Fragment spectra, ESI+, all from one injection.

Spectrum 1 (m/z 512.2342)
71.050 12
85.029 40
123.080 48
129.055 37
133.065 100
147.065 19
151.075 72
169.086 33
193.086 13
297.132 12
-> Ion C21H38NO13+, likely [M+NH4]+ of C21H34O13; structure open. Likely class: Prenol lipids. Confidence 0.99. It comes off at 3.0 min.
Annotated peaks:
- 193.086 = C11H13O3+
- 169.086 = C9H13O3+
- 151.075 = C9H11O2+
- 147.065 = C6H11O4+
- 133.065 = C9H9O+
- 129.055 = C6H9O3+
- 123.080 = C8H11O+
- 85.029 = C4H5O2+
- 71.050 = C4H7O+

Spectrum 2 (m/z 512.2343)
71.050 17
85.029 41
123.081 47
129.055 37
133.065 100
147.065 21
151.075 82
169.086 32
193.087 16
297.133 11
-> Ion C21H38NO13+, likely [M+NH4]+ of C21H34O13; structure open. Likely class: Prenol lipids. Confidence 0.99. It comes off at 3.0 min.
Annotated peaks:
- 193.087 = C11H13O3+
- 169.086 = C9H13O3+
- 151.075 = C9H11O2+
- 147.065 = C6H11O4+
- 133.065 = C9H9O+
- 129.055 = C6H9O3+
- 123.081 = C8H11O+
- 85.029 = C4H5O2+
- 71.050 = C4H7O+

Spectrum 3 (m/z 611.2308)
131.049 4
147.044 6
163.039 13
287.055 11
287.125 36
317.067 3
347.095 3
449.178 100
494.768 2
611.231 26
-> Ion C27H40NaO14+, likely [M+Na]+ of C27H40O14; structure open. Confidence 0.97. It comes off at 4.3 min.
Annotated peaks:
- 611.231 = precursor
- 449.178 = C21H30NaO9+ loss of C6H10O5
- 287.125 = C15H20NaO4+
- 287.055 = C15H11O6+
- 163.039 = C9H7O3+
- 147.044 = C9H7O2+

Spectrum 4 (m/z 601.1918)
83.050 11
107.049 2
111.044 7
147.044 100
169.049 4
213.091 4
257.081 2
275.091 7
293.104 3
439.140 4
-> Best ion formula, uncertain: C30H33O13+. Confidence 0.87. It comes off at 4.5 min.
Annotated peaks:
- 275.091 = C15H15O5+
- 147.044 = C9H7O2+
- 111.044 = C6H7O2+
- 83.050 = C5H7O+

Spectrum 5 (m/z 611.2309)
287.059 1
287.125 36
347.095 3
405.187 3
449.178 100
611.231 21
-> Ion C27H40NaO14+, likely [M+Na]+ of C27H40O14; structure open. Confidence 0.98. It comes off at 4.3 min.
Annotated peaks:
- 611.231 = precursor
- 449.178 = C21H30NaO9+ loss of C6H10O5
- 287.125 = C15H20NaO4+

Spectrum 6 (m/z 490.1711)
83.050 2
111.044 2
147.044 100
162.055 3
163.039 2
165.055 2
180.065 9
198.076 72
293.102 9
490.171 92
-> Best ion formula, uncertain: C24H28NO10+. Confidence 0.83. It comes off at 1.9 min.
Annotated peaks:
- 490.171 = precursor
- 293.102 = C15H17O6+ loss of C9H11NO4
- 198.076 = C9H12NO4+
- 180.065 = C9H10NO3+
- 147.044 = C9H7O2+

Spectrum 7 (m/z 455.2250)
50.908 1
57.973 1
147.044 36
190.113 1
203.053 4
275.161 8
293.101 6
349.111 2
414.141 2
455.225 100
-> Ion C21H36NaO9+, likely [M+Na]+ of C21H36O9; structure open. Confidence 0.99. It comes off at 3.6 min.
Chance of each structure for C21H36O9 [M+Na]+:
- CC1C(=O)CC2C1CC(C(C)(C)OC1OC(CO)C(O)C(O)C1O)CCC2(O)CO, p=13%
- something else, p=87%
Annotated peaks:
- 455.225 = precursor
- 293.101 = C13H18NaO6+ loss of C8H18O3
- 275.161 = C15H24NaO3+ loss of C6H12O6
- 203.053 = C6H12NaO6+
- 147.044 = C9H7O2+

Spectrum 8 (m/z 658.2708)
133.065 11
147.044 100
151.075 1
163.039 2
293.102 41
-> Ion C30H44NO15+, likely [M+NH4]+ of C30H40O15; structure open. Likely class: Prenol lipids. Confidence 0.99. It comes off at 4.3 min.
Annotated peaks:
- 293.102 = C15H17O6+
- 147.044 = C9H7O2+
- 133.065 = C9H9O+

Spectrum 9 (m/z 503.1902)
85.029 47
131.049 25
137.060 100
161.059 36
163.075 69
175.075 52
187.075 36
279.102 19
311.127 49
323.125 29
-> The ion is C26H31O10+. Confidence 1.00. It comes off at 4.1 min.
Annotated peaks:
- 311.127 = C19H19O4+ loss of C7H12O6
- 279.102 = C18H15O3+
- 187.075 = C12H11O2+
- 175.075 = C11H11O2+
- 163.075 = C10H11O2+
- 161.059 = C10H9O2+
- 137.060 = C8H9O2+
- 85.029 = C4H5O2+

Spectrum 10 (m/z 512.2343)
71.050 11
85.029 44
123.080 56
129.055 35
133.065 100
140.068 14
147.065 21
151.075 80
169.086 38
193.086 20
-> Ion C21H38NO13+, likely [M+NH4]+ of C21H34O13; structure open. Likely class: Prenol lipids. Confidence 0.99. It comes off at 3.0 min.
Annotated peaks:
- 193.086 = C11H13O3+
- 169.086 = C9H13O3+
- 151.075 = C9H11O2+
- 147.065 = C6H11O4+
- 133.065 = C9H9O+
- 129.055 = C6H9O3+
- 123.080 = C8H11O+
- 85.029 = C4H5O2+
- 71.050 = C4H7O+

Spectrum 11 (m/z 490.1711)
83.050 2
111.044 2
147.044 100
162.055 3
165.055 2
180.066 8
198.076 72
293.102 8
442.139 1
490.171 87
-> Best ion formula, uncertain: C24H28NO10+. Confidence 0.83. It comes off at 3.2 min.
Annotated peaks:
- 490.171 = precursor
- 293.102 = C15H17O6+ loss of C9H11NO4
- 198.076 = C9H12NO4+
- 180.066 = C9H10NO3+
- 147.044 = C9H7O2+

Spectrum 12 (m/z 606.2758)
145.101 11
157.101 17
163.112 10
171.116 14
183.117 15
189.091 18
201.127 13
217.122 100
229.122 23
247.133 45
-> Ion C27H44NO14+, likely [M+NH4]+ of C27H40O14; structure open. Confidence 0.99. It comes off at 4.3 min.
Annotated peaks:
- 247.133 = C15H19O3+
- 229.122 = C15H17O2+
- 217.122 = C14H17O2+
- 201.127 = C14H17O+
- 189.091 = C12H13O2+
- 183.117 = C14H15+
- 171.116 = C13H15+
- 163.112 = C11H15O+
- 157.101 = C12H13+
- 145.101 = C11H13+

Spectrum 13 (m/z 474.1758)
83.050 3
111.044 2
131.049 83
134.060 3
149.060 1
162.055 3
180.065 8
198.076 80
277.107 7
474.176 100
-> The ion is C24H28NO9+. Confidence 0.98. It comes off at 4.1 min.
Annotated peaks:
- 474.176 = precursor
- 277.107 = C15H17O5+ loss of C9H11NO4
- 198.076 = C9H12NO4+
- 180.065 = C9H10NO3+

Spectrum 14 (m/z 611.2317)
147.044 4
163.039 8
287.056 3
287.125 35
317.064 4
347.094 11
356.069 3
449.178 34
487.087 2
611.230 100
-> Ion C27H40NaO14+, likely [M+Na]+ of C27H40O14; structure open. Confidence 0.97. It comes off at 4.2 min.
Annotated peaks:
- 611.230 = precursor
- 449.178 = C21H30NaO9+ loss of C6H10O5
- 317.064 = C14H14NaO7+
- 287.125 = C15H20NaO4+
- 287.056 = C15H11O6+
- 163.039 = C9H7O3+
- 147.044 = C9H7O2+

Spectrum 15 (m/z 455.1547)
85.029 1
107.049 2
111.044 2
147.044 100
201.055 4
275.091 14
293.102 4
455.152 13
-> The ion is best explained as C21H27O11+. It comes off at 3.4 min.
Annotated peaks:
- 455.152 = precursor
- 275.091 = C15H15O5+ loss of C6H12O6
- 147.044 = C9H7O2+

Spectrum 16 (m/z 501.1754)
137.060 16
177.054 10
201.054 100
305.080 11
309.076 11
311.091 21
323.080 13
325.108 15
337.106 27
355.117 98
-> The ion is C26H29O10+. Confidence 0.96. It comes off at 4.2 min.
Annotated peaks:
- 355.117 = C20H19O6+ loss of C6H10O4
- 337.106 = C20H17O5+ loss of C6H12O5
- 325.108 = C19H17O5+ loss of C7H12O5
- 311.091 = C18H15O5+ loss of C8H14O5
- 309.076 = C18H13O5+ loss of C8H16O5
- 201.054 = C12H9O3+
- 177.054 = C10H9O3+
- 137.060 = C8H9O2+

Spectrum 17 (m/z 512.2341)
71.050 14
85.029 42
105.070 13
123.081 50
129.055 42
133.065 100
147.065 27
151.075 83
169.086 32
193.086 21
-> Ion C21H38NO13+, likely [M+NH4]+ of C21H34O13; structure open. Likely class: Prenol lipids. Confidence 0.99. It comes off at 2.0 min.
Annotated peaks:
- 193.086 = C11H13O3+
- 169.086 = C9H13O3+
- 151.075 = C9H11O2+
- 147.065 = C6H11O4+
- 133.065 = C9H9O+
- 129.055 = C6H9O3+
- 123.081 = C8H11O+
- 105.070 = C8H9+
- 85.029 = C4H5O2+
- 71.050 = C4H7O+

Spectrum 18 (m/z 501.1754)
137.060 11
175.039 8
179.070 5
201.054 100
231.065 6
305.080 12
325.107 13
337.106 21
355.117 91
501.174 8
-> The ion is C26H29O10+. Confidence 0.96. It comes off at 4.3 min.
Annotated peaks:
- 501.174 = precursor
- 355.117 = C20H19O6+ loss of C6H10O4
- 337.106 = C20H17O5+ loss of C6H12O5
- 325.107 = C19H17O5+ loss of C7H12O5
- 305.080 = C19H13O4+ loss of C7H16O6
- 231.065 = C13H11O4+
- 201.054 = C12H9O3+
- 179.070 = C10H11O3+
- 175.039 = C10H7O3+
- 137.060 = C8H9O2+

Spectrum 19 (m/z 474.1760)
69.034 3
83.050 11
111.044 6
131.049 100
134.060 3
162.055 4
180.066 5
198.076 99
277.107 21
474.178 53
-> The ion is C24H28NO9+. Confidence 0.98. It comes off at 4.5 min.
Annotated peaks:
- 474.178 = precursor
- 277.107 = C15H17O5+ loss of C9H11NO4
- 198.076 = C9H12NO4+
- 180.066 = C9H10NO3+
- 111.044 = C6H7O2+
- 83.050 = C5H7O+

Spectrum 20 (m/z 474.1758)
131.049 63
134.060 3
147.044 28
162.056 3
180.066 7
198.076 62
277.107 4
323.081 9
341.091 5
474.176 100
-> The ion is C24H28NO9+. Confidence 0.98. It comes off at 4.2 min.
Annotated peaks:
- 474.176 = precursor
- 323.081 = C18H13NO5+•
- 277.107 = C15H17O5+ loss of C9H11NO4
- 198.076 = C9H12NO4+
- 180.066 = C9H10NO3+
- 162.056 = C9H8NO2+
- 147.044 = C9H7O2+
- 134.060 = C8H8NO+

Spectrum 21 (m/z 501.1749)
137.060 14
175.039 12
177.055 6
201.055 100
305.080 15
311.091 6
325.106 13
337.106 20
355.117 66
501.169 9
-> The ion is C26H29O10+. Confidence 0.96. It comes off at 4.3 min.
Annotated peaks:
- 355.117 = C20H19O6+ loss of C6H10O4
- 337.106 = C20H17O5+ loss of C6H12O5
- 325.106 = C19H17O5+ loss of C7H12O5
- 311.091 = C18H15O5+ loss of C8H14O5
- 305.080 = C19H13O4+ loss of C7H16O6
- 201.055 = C12H9O3+
- 177.055 = C10H9O3+
- 175.039 = C10H7O3+
- 137.060 = C8H9O2+

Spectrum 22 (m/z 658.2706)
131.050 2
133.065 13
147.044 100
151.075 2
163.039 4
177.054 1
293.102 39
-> Ion C30H44NO15+, likely [M+NH4]+ of C30H40O15; structure open. Likely class: Prenol lipids. Confidence 0.99. It comes off at 4.4 min.
Annotated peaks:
- 293.102 = C15H17O6+
- 147.044 = C9H7O2+
- 133.065 = C9H9O+

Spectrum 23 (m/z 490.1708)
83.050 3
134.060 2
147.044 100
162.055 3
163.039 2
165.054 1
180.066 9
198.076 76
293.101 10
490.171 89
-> Best ion formula, uncertain: C24H28NO10+. Confidence 0.83. It comes off at 2.0 min.
Annotated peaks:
- 490.171 = precursor
- 293.101 = C15H17O6+ loss of C9H11NO4
- 198.076 = C9H12NO4+
- 180.066 = C9H10NO3+
- 147.044 = C9H7O2+

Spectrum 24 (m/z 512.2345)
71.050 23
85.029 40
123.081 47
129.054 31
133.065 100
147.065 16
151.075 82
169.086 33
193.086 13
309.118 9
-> Ion C21H38NO13+, likely [M+NH4]+ of C21H34O13; structure open. Likely class: Prenol lipids. Confidence 0.99. It comes off at 2.9 min.
Annotated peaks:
- 309.118 = C12H21O9+
- 193.086 = C11H13O3+
- 169.086 = C9H13O3+
- 151.075 = C9H11O2+
- 147.065 = C6H11O4+
- 133.065 = C9H9O+
- 129.054 = C6H9O3+
- 123.081 = C8H11O+
- 85.029 = C4H5O2+
- 71.050 = C4H7O+

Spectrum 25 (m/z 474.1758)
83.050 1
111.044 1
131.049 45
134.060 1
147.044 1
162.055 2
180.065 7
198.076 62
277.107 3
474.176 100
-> The ion is C24H28NO9+. Confidence 0.98. It comes off at 4.2 min.
Annotated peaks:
- 474.176 = precursor
- 277.107 = C15H17O5+ loss of C9H11NO4
- 198.076 = C9H12NO4+
- 180.065 = C9H10NO3+

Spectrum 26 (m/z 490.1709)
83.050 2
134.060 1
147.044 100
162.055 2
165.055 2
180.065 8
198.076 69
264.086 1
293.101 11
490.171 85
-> Best ion formula, uncertain: C24H28NO10+. Confidence 0.83. It comes off at 3.2 min.
Annotated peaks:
- 490.171 = precursor
- 293.101 = C15H17O6+ loss of C9H11NO4
- 198.076 = C9H12NO4+
- 180.065 = C9H10NO3+
- 147.044 = C9H7O2+

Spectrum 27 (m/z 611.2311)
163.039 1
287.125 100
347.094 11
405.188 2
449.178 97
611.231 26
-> Ion C27H40NaO14+, likely [M+Na]+ of C27H40O14; structure open. Confidence 0.98. It comes off at 4.3 min.
Annotated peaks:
- 611.231 = precursor
- 449.178 = C21H30NaO9+ loss of C6H10O5
- 347.094 = C12H20NaO10+
- 287.125 = C15H20NaO4+

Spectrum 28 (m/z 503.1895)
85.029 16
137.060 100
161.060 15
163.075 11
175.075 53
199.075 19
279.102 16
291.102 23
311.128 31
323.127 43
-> The ion is C26H31O10+. Confidence 1.00. It comes off at 4.3 min.
Annotated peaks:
- 323.127 = C20H19O4+ loss of C6H12O6
- 311.128 = C19H19O4+ loss of C7H12O6
- 291.102 = C19H15O3+
- 279.102 = C18H15O3+
- 199.075 = C13H11O2+
- 175.075 = C11H11O2+
- 163.075 = C10H11O2+
- 161.060 = C10H9O2+
- 137.060 = C8H9O2+
- 85.029 = C4H5O2+

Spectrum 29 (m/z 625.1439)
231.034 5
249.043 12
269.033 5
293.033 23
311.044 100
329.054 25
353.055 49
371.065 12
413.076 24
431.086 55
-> The ion is best explained as C24H33O17S+. It comes off at 2.6 min.
Annotated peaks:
- 431.086 = C14H23O13S+ loss of C10H10O4
- 413.076 = C14H21O12S+
- 371.065 = C12H19O11S+
- 353.055 = C12H17O10S+
- 329.054 = C10H17O10S+
- 311.044 = C10H15O9S+
- 293.033 = C10H13O8S+
- 269.033 = C8H13O8S+
- 249.043 = C9H13O6S+
- 231.034 = C9H11O5S+

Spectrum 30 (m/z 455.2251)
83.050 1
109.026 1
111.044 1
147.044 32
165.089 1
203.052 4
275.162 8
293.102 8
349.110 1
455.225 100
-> Ion C21H36NaO9+, likely [M+Na]+ of C21H36O9; structure open. Confidence 0.98. It comes off at 3.6 min.
Chance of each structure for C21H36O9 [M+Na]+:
- CC1C(=O)CC2C1CC(C(C)(C)OC1OC(CO)C(O)C(O)C1O)CCC2(O)CO, p=13%
- something else, p=87%
Annotated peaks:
- 455.225 = precursor
- 275.162 = C15H24NaO3+ loss of C6H12O6
- 203.052 = C6H12NaO6+
- 147.044 = C9H7O2+
- 109.026 = C4H6NaO2+
- 83.050 = C5H7O+

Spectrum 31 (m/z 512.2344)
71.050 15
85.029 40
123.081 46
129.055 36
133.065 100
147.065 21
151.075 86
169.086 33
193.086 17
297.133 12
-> Ion C21H38NO13+, likely [M+NH4]+ of C21H34O13; structure open. Confidence 0.99. It comes off at 3.0 min.
Annotated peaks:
- 193.086 = C11H13O3+
- 169.086 = C9H13O3+
- 151.075 = C9H11O2+
- 147.065 = C6H11O4+
- 133.065 = C9H9O+
- 129.055 = C6H9O3+
- 123.081 = C8H11O+
- 85.029 = C4H5O2+
- 71.050 = C4H7O+

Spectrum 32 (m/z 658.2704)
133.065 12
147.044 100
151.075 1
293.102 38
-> Ion C30H44NO15+, likely [M+NH4]+ of C30H40O15; structure open. Confidence 0.99. It comes off at 4.3 min.
Annotated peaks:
- 293.102 = C15H17O6+
- 147.044 = C9H7O2+
- 133.065 = C9H9O+

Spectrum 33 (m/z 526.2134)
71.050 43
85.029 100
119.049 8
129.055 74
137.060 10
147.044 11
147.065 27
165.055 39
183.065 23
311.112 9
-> Ion C21H36NO14+, likely [M+NH4]+ of C21H32O14; structure open. Confidence 1.00. It comes off at 2.3 min.
Annotated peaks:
- 183.065 = C9H11O4+
- 165.055 = C9H9O3+
- 147.065 = C6H11O4+
- 147.044 = C9H7O2+
- 137.060 = C8H9O2+
- 129.055 = C6H9O3+
- 119.049 = C8H7O+
- 85.029 = C4H5O2+
- 71.050 = C4H7O+

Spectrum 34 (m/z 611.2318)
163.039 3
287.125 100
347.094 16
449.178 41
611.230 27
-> Ion C27H40NaO14+, likely [M+Na]+ of C27H40O14; structure open. Confidence 0.98. It comes off at 4.2 min.
Annotated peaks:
- 611.230 = precursor
- 449.178 = C21H30NaO9+ loss of C6H10O5
- 347.094 = C12H20NaO10+
- 287.125 = C15H20NaO4+

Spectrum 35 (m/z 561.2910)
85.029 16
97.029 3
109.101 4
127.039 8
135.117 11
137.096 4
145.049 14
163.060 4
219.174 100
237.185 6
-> The ion is C27H45O12+. Likely class: Prenol lipids. Confidence 1.00. It comes off at 4.5 min.
Annotated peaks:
- 237.185 = C15H25O2+
- 219.174 = C15H23O+
- 163.060 = C6H11O5+
- 145.049 = C6H9O4+
- 137.096 = C9H13O+
- 135.117 = C10H15+
- 127.039 = C6H7O3+
- 85.029 = C4H5O2+

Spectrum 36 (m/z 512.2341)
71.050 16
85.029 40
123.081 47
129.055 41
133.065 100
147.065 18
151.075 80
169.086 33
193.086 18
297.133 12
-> Ion C21H38NO13+, likely [M+NH4]+ of C21H34O13; structure open. Likely class: Prenol lipids. Confidence 0.99. It comes off at 3.0 min.
Annotated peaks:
- 193.086 = C11H13O3+
- 169.086 = C9H13O3+
- 151.075 = C9H11O2+
- 147.065 = C6H11O4+
- 133.065 = C9H9O+
- 129.055 = C6H9O3+
- 123.081 = C8H11O+
- 85.029 = C4H5O2+
- 71.050 = C4H7O+

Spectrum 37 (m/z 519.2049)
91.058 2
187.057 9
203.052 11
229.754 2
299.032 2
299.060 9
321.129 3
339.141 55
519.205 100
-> Ion C21H36NaO13+, likely [M+Na]+ of C21H36O13; structure open. Confidence 0.98. It comes off at 2.6 min.
Annotated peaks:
- 519.205 = precursor
- 339.141 = C15H24NaO7+ loss of C6H12O6
- 299.060 = C7H16NaO11+
- 203.052 = C6H12NaO6+
- 187.057 = C6H12NaO5+

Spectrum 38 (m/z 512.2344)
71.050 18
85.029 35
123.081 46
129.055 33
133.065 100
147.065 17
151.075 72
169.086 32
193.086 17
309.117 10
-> Ion C21H38NO13+, likely [M+NH4]+ of C21H34O13; structure open. Confidence 0.99. It comes off at 2.9 min.
Annotated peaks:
- 193.086 = C11H13O3+
- 169.086 = C9H13O3+
- 151.075 = C9H11O2+
- 147.065 = C6H11O4+
- 133.065 = C9H9O+
- 129.055 = C6H9O3+
- 123.081 = C8H11O+
- 85.029 = C4H5O2+
- 71.050 = C4H7O+

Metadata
Source: Veronicastrum virginicum
Mass spectrometer: Orbitrap Fusion
Setting: botanical garden, adult live plants
Material: flower
Dataset: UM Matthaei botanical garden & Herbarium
Keywords: Plant peptides
